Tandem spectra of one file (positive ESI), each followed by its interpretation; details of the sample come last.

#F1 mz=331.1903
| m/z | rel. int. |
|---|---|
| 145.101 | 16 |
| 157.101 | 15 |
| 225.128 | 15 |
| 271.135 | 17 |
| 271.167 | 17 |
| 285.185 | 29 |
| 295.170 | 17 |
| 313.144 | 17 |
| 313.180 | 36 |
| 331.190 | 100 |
Composition C20H27O4+; not identified further. It comes off at 511 s.
Peaks:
  331.190 precursor
  313.180 C20H25O3+ loss of H2O
  295.170 C20H23O2+ loss of 2 H2O
  285.185 C19H25O2+ loss of CH2O2
  271.135 C17H19O3+ loss of C3H8O
  225.128 C16H17O+ loss of C4H10O3
  157.101 C12H13+ loss of C8H14O4

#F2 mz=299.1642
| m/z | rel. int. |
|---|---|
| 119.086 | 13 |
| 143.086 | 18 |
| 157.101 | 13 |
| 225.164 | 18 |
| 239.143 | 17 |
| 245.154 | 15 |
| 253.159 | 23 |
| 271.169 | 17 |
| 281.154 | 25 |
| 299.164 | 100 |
Composition C19H23O3+; not identified further. It comes off at 494 s.
Peaks:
  299.164 precursor
  281.154 C19H21O2+ loss of H2O
  253.159 C18H21O+ loss of CH2O2
  245.154 C16H21O2+ loss of C3H2O
  239.143 C17H19O+ loss of C2H4O2
  225.164 C17H21+ loss of C2H2O3
  157.101 C12H13+ loss of C7H10O3
  143.086 C11H11+ loss of C8H12O3
  119.086 C9H11+ loss of C10H12O3

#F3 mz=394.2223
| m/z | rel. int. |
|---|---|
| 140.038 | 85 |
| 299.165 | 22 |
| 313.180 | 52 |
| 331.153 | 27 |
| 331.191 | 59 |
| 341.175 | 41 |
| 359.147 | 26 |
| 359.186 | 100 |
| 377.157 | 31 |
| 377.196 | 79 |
Ion C21H32NO6+, likely [M+NH4]+ of C21H28O6; structure open. It comes off at 498 s.
Peaks:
  377.196 C21H29O6+ loss of NH3
  359.186 C21H27O5+ loss of H2O + NH3
  341.175 C21H25O4+ loss of 2 H2O + NH3
  331.191 C20H27O4+ loss of CH5NO2
  299.165 C19H23O3+ loss of C2H9NO3

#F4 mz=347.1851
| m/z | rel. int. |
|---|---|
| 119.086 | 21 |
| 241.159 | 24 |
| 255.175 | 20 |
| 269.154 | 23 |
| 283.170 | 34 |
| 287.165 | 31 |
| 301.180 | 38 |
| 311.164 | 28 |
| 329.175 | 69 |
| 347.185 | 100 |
Composition C20H27O5+; not identified further. It comes off at 507 s.
Peaks:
  347.185 precursor
  329.175 C20H25O4+ loss of H2O
  311.164 C20H23O3+ loss of 2 H2O
  301.180 C19H25O3+ loss of CH2O2
  287.165 C18H23O3+ loss of C2H4O2
  283.170 C19H23O2+ loss of CH2O2 + H2O
  269.154 C18H21O2+ loss of C2H6O3
  255.175 C18H23O+ loss of C2H4O4
  241.159 C17H21O+ loss of C3H6O4
  119.086 C9H11+

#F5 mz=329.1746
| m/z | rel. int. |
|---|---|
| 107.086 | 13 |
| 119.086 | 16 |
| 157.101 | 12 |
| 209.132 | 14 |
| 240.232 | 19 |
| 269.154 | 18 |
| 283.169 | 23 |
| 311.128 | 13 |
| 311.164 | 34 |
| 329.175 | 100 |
Composition C20H25O4+; not identified further. It comes off at 513 s.
Peaks:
  329.175 precursor
  311.164 C20H23O3+ loss of H2O
  283.169 C19H23O2+ loss of CH2O2
  269.154 C18H21O2+ loss of C2H4O2
  209.132 C16H17+ loss of C4H8O4
  119.086 C9H11+
  107.086 C8H11+

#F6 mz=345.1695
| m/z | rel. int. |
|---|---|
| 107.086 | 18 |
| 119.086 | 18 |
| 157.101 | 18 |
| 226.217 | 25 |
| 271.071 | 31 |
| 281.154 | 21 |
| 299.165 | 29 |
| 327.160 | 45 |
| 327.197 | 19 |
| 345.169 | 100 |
Composition C20H25O5+; not identified further. It comes off at 503 s.
Peaks:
  345.169 precursor
  327.160 C20H23O4+ loss of H2O
  299.165 C19H23O3+ loss of CH2O2
  281.154 C19H21O2+ loss of CH2O2 + H2O
  157.101 C12H13+ loss of C8H12O5
  119.086 C9H11+
  107.086 C8H11+

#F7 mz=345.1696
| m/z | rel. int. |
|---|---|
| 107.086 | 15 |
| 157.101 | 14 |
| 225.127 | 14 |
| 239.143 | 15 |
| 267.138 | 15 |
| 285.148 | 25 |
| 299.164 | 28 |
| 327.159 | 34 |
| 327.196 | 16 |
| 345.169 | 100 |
Composition C20H25O5+; not identified further. It comes off at 498 s.
Peaks:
  345.169 precursor
  327.159 C20H23O4+ loss of H2O
  299.164 C19H23O3+ loss of CH2O2
  267.138 C18H19O2+ loss of C2H6O3
  239.143 C17H19O+ loss of C3H6O4
  157.101 C12H13+ loss of C8H12O5
  107.086 C8H11+

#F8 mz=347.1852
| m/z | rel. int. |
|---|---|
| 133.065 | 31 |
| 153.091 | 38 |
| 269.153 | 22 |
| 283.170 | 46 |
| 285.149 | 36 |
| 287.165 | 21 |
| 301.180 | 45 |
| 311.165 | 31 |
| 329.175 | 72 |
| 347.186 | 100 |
Composition C20H27O5+; not identified further. It comes off at 495 s.
Peaks:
  347.186 precursor
  329.175 C20H25O4+ loss of H2O
  311.165 C20H23O3+ loss of 2 H2O
  301.180 C19H25O3+ loss of CH2O2
  287.165 C18H23O3+ loss of C2H4O2
  285.149 C18H21O3+ loss of C2H6O2
  283.170 C19H23O2+ loss of CH2O2 + H2O
  153.091 C9H13O2+ loss of C11H14O3
  133.065 C9H9O+

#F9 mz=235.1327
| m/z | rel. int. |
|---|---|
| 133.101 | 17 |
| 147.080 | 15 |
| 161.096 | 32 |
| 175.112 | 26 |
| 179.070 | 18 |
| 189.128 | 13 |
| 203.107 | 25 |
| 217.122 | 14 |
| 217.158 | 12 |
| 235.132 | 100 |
Composition C14H19O3+; not identified further. It comes off at 503 s.
Peaks:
  235.132 precursor
  217.122 C14H17O2+ loss of H2O
  203.107 C13H15O2+ loss of CH4O
  189.128 C13H17O+ loss of CH2O2
  179.070 C10H11O3+ loss of C4H8
  175.112 C12H15O+ loss of C2H4O2
  161.096 C11H13O+ loss of C3H6O2
  147.080 C10H11O+ loss of C4H8O2
  133.101 C10H13+ loss of C4H6O3

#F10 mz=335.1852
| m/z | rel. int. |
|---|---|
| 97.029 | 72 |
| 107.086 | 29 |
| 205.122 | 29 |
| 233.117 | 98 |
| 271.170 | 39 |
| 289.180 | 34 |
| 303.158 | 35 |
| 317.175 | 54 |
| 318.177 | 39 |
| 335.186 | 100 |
Composition C19H27O5+; not identified further. It comes off at 518 s.
Peaks:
  335.186 precursor
  317.175 C19H25O4+ loss of H2O
  271.170 C18H23O2+ loss of CH2O2 + H2O
  233.117 C14H17O3+ loss of C5H10O2
  107.086 C8H11+
  97.029 C5H5O2+

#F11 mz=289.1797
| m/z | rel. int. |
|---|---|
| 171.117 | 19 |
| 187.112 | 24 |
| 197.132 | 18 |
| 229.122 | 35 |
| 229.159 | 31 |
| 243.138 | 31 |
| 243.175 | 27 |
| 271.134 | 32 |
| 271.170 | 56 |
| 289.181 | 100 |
Composition C18H25O3+; not identified further. It comes off at 517 s.
Peaks:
  289.181 precursor
  271.170 C18H23O2+ loss of H2O
  243.175 C17H23O+ loss of CH2O2
  243.138 C16H19O2+ loss of C2H6O
  229.159 C16H21O+ loss of C2H4O2
  197.132 C15H17+ loss of C3H8O3
  187.112 C13H15O+ loss of C5H10O2
  171.117 C13H15+ loss of C5H10O3

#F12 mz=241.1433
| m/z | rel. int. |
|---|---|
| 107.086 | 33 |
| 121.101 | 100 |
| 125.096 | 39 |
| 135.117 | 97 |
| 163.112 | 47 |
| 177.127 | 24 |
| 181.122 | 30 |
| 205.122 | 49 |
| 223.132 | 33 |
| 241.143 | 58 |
Ion C13H21O4+, likely [M+H]+ of C13H20O4; structure open. It comes off at 497 s.
Peaks:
  241.143 precursor
  205.122 C13H17O2+ loss of 2 H2O
  181.122 C11H17O2+ loss of C2H4O2
  177.127 C12H17O+ loss of CH2O2 + H2O
  163.112 C11H15O+ loss of C2H6O3
  135.117 C10H15+ loss of C3H6O4
  125.096 C8H13O+ loss of C5H8O3
  121.101 C9H13+ loss of C4H8O4
  107.086 C8H11+ loss of C5H10O4

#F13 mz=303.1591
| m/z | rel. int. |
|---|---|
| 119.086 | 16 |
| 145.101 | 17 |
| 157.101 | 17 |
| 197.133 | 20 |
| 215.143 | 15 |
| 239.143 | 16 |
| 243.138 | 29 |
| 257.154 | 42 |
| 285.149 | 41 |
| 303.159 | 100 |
Composition C18H23O4+; not identified further. It comes off at 496 s.
Peaks:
  303.159 precursor
  285.149 C18H21O3+ loss of H2O
  257.154 C17H21O2+ loss of CH2O2
  215.143 C15H19O+ loss of C3H4O3
  197.133 C15H17+ loss of C3H6O4
  157.101 C12H13+ loss of C6H10O4
  119.086 C9H11+ loss of C9H12O4

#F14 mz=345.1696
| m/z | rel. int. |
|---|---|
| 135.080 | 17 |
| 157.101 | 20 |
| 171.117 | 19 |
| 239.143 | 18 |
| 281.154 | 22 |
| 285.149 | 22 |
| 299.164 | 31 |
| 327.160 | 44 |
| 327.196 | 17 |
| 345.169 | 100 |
Composition C20H25O5+; not identified further. It comes off at 510 s.
Peaks:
  345.169 precursor
  327.160 C20H23O4+ loss of H2O
  299.164 C19H23O3+ loss of CH2O2
  285.149 C18H21O3+ loss of C2H4O2
  281.154 C19H21O2+ loss of CH2O2 + H2O
  239.143 C17H19O+ loss of C3H6O4
  171.117 C13H15+ loss of C7H10O5
  157.101 C12H13+ loss of C8H12O5
  135.080 C9H11O+

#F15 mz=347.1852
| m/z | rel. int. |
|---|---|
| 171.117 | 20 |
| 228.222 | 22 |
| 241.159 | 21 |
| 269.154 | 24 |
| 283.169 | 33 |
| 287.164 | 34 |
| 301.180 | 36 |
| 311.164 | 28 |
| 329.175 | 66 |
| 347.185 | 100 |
Composition C20H27O5+; not identified further. It comes off at 501 s.
Peaks:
  347.185 precursor
  329.175 C20H25O4+ loss of H2O
  301.180 C19H25O3+ loss of CH2O2
  287.164 C18H23O3+ loss of C2H4O2
  283.169 C19H23O2+ loss of CH2O2 + H2O
  241.159 C17H21O+ loss of C3H6O4
  171.117 C13H15+ loss of C7H12O5

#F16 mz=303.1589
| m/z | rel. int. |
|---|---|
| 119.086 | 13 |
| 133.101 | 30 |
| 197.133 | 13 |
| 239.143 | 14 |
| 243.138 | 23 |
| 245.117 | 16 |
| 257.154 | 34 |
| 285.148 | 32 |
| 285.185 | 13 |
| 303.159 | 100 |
Composition C18H23O4+; not identified further. It comes off at 502 s.
Peaks:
  303.159 precursor
  285.148 C18H21O3+ loss of H2O
  257.154 C17H21O2+ loss of CH2O2
  245.117 C15H17O3+ loss of C3H6O
  239.143 C17H19O+ loss of CH2O2 + H2O
  197.133 C15H17+ loss of C3H6O4
  133.101 C10H13+ loss of C8H10O4
  119.086 C9H11+ loss of C9H12O4

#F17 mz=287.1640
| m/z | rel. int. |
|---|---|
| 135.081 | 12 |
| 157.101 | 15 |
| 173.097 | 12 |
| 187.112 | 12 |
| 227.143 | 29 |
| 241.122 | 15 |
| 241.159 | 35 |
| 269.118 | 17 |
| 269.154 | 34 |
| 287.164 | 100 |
Composition C18H23O3+; not identified further. It comes off at 509 s.
Peaks:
  287.164 precursor
  269.154 C18H21O2+ loss of H2O
  241.159 C17H21O+ loss of CH2O2
  241.122 C16H17O2+ loss of C2H6O
  187.112 C13H15O+ loss of C5H8O2
  173.097 C12H13O+ loss of C6H10O2
  157.101 C12H13+ loss of C6H10O3
  135.081 C9H11O+ loss of C9H12O2

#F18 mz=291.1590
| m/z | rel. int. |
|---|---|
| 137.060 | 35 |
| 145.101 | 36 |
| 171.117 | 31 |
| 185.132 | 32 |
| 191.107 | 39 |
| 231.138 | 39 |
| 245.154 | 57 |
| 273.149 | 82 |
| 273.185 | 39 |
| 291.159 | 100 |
Composition C17H23O4+; not identified further. It comes off at 500 s.
Peaks:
  291.159 precursor
  273.149 C17H21O3+ loss of H2O
  245.154 C16H21O2+ loss of CH2O2
  231.138 C15H19O2+ loss of C2H4O2
  191.107 C12H15O2+ loss of C5H8O2
  185.132 C14H17+ loss of C3H6O4
  171.117 C13H15+ loss of C4H8O4
  137.060 C8H9O2+ loss of C9H14O2

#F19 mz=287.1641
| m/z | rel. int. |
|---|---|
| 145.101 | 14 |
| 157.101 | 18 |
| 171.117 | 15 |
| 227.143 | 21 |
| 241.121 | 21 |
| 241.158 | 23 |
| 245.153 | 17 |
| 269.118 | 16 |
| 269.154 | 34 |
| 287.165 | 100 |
Composition C18H23O3+; not identified further. It comes off at 503 s.
Peaks:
  287.165 precursor
  269.154 C18H21O2+ loss of H2O
  245.153 C16H21O2+ loss of C2H2O
  227.143 C16H19O+ loss of C2H4O2
  171.117 C13H15+ loss of C5H8O3
  157.101 C12H13+ loss of C6H10O3

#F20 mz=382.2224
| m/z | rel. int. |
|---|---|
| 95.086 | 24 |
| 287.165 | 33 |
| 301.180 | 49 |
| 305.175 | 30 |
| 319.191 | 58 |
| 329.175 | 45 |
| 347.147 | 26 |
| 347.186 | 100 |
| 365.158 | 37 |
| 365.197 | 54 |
Ion C20H32NO6+, likely [M+NH4]+ of C20H28O6; structure open. It comes off at 512 s.
Peaks:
  365.197 C20H29O6+ loss of NH3
  347.186 C20H27O5+ loss of H2O + NH3
  329.175 C20H25O4+ loss of 2 H2O + NH3
  319.191 C19H27O4+ loss of CH5NO2
  305.175 C18H25O4+ loss of C2H7NO2
  301.180 C19H25O3+ loss of CH7NO3
  287.165 C18H23O3+ loss of C2H9NO3
  95.086 C7H11+

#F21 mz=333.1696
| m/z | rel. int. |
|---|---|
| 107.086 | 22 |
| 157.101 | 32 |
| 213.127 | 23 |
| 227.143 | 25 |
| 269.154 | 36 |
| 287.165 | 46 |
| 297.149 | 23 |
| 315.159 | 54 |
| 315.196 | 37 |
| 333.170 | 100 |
Composition C19H25O5+; not identified further. It comes off at 497 s.
Peaks:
  333.170 precursor
  315.159 C19H23O4+ loss of H2O
  297.149 C19H21O3+ loss of 2 H2O
  287.165 C18H23O3+ loss of CH2O2
  269.154 C18H21O2+ loss of CH2O2 + H2O
  227.143 C16H19O+ loss of C3H6O4
  213.127 C15H17O+ loss of C4H8O4
  157.101 C12H13+ loss of C7H12O5
  107.086 C8H11+

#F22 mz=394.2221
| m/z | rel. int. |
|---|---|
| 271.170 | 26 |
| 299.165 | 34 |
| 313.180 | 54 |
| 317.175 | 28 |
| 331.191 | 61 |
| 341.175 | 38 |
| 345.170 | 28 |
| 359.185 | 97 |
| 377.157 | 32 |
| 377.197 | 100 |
Ion C21H32NO6+, likely [M+NH4]+ of C21H28O6; structure open. It comes off at 507 s.
Peaks:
  377.197 C21H29O6+ loss of NH3
  359.185 C21H27O5+ loss of H2O + NH3
  345.170 C20H25O5+ loss of CH7NO
  341.175 C21H25O4+ loss of 2 H2O + NH3
  331.191 C20H27O4+ loss of CH5NO2
  313.180 C20H25O3+ loss of CH7NO3
  299.165 C19H23O3+ loss of C2H9NO3
  271.170 C18H23O2+ loss of C3H9NO4

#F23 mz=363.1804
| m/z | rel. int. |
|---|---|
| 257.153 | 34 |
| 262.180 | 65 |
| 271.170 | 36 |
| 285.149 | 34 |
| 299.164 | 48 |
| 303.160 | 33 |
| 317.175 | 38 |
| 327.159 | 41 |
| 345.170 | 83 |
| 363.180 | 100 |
Ion C20H27O6+, likely [M+H]+ of C20H26O6; structure open. It comes off at 498 s.
Peaks:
  363.180 precursor
  345.170 C20H25O5+ loss of H2O
  317.175 C19H25O4+ loss of CH2O2
  303.160 C18H23O4+ loss of C2H4O2
  299.164 C19H23O3+ loss of CH2O2 + H2O
  285.149 C18H21O3+ loss of C2H6O3
  271.170 C18H23O2+ loss of C2H4O4

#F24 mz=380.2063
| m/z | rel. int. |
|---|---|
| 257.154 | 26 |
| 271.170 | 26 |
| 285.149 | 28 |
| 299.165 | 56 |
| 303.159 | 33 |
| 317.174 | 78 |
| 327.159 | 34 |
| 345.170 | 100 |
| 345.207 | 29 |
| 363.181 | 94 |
Ion C20H30NO6+, likely [M+NH4]+ of C20H26O6; structure open. It comes off at 500 s.
Peaks:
  363.181 C20H27O6+ loss of NH3
  345.170 C20H25O5+ loss of H2O + NH3
  327.159 C20H23O4+ loss of 2 H2O + NH3
  303.159 C18H23O4+ loss of C2H7NO2
  299.165 C19H23O3+ loss of CH7NO3
  285.149 C18H21O3+ loss of C2H9NO3
  271.170 C18H23O2+ loss of C2H7NO4
  257.154 C17H21O2+ loss of C3H9NO4

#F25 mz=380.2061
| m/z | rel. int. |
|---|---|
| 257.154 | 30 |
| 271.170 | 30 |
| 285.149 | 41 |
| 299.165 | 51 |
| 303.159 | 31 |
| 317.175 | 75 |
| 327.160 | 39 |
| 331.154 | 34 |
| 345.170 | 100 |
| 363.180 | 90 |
Ion C20H30NO6+, likely [M+NH4]+ of C20H26O6; structure open. It comes off at 514 s.
Peaks:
  363.180 C20H27O6+ loss of NH3
  345.170 C20H25O5+ loss of H2O + NH3
  331.154 C19H23O5+ loss of CH7NO
  327.160 C20H23O4+ loss of 2 H2O + NH3
  317.175 C19H25O4+ loss of CH5NO2
  303.159 C18H23O4+ loss of C2H7NO2
  299.165 C19H23O3+ loss of CH7NO3
  285.149 C18H21O3+ loss of C2H9NO3
  271.170 C18H23O2+ loss of C2H7NO4
  257.154 C17H21O2+ loss of C3H9NO4

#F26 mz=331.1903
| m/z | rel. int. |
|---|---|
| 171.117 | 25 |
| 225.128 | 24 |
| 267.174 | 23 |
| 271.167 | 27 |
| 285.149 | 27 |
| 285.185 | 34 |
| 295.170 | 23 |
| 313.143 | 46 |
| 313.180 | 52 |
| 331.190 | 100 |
Composition C20H27O4+; not identified further. It comes off at 498 s.
Peaks:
  331.190 precursor
  313.180 C20H25O3+ loss of H2O
  295.170 C20H23O2+ loss of 2 H2O
  285.185 C19H25O2+ loss of CH2O2
  285.149 C18H21O3+ loss of C2H6O
  225.128 C16H17O+ loss of C4H10O3
  171.117 C13H15+ loss of C7H12O4

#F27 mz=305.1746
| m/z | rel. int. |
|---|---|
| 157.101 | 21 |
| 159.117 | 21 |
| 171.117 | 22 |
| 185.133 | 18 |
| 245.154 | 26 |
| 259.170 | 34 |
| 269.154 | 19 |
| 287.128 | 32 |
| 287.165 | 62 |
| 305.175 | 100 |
Composition C18H25O4+; not identified further. It comes off at 499 s.
Peaks:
  305.175 precursor
  287.165 C18H23O3+ loss of H2O
  269.154 C18H21O2+ loss of 2 H2O
  259.170 C17H23O2+ loss of CH2O2
  245.154 C16H21O2+ loss of C2H4O2
  185.133 C14H17+ loss of C4H8O4
  171.117 C13H15+ loss of C5H10O4
  159.117 C12H15+ loss of C6H10O4
  157.101 C12H13+ loss of C6H12O4

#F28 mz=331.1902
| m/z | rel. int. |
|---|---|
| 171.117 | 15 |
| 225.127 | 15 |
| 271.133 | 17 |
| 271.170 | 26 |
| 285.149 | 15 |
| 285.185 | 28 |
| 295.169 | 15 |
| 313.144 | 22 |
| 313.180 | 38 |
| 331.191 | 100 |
Composition C20H27O4+; not identified further. It comes off at 517 s.
Peaks:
  331.191 precursor
  313.180 C20H25O3+ loss of H2O
  295.169 C20H23O2+ loss of 2 H2O
  285.185 C19H25O2+ loss of CH2O2
  285.149 C18H21O3+ loss of C2H6O
  271.170 C18H23O2+ loss of C2H4O2
  271.133 C17H19O3+ loss of C3H8O
  225.127 C16H17O+ loss of C4H10O3
  171.117 C13H15+ loss of C7H12O4

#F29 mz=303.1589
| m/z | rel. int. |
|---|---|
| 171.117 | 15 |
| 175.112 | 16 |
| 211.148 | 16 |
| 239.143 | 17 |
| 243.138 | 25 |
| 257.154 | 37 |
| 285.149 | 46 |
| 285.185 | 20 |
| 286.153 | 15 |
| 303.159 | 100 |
Composition C18H23O4+; not identified further. It comes off at 508 s.
Peaks:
  303.159 precursor
  285.149 C18H21O3+ loss of H2O
  257.154 C17H21O2+ loss of CH2O2
  243.138 C16H19O2+ loss of C2H4O2
  239.143 C17H19O+ loss of CH2O2 + H2O
  211.148 C16H19+ loss of C2H4O4
  175.112 C12H15O+ loss of C6H8O3
  171.117 C13H15+ loss of C5H8O4

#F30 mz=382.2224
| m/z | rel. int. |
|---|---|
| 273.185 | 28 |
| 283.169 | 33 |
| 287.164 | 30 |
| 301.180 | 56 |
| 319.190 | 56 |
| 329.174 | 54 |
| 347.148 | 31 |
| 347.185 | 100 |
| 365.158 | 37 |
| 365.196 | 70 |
Ion C20H32NO6+, likely [M+NH4]+ of C20H28O6; structure open. It comes off at 496 s.
Peaks:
  365.196 C20H29O6+ loss of NH3
  347.185 C20H27O5+ loss of H2O + NH3
  301.180 C19H25O3+ loss of CH7NO3
  283.169 C19H23O2+ loss of CH9NO4
  273.185 C18H25O2+ loss of C2H7NO4

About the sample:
Source given for the study: environmental samples
Acquired on: Q Exactive
Preparation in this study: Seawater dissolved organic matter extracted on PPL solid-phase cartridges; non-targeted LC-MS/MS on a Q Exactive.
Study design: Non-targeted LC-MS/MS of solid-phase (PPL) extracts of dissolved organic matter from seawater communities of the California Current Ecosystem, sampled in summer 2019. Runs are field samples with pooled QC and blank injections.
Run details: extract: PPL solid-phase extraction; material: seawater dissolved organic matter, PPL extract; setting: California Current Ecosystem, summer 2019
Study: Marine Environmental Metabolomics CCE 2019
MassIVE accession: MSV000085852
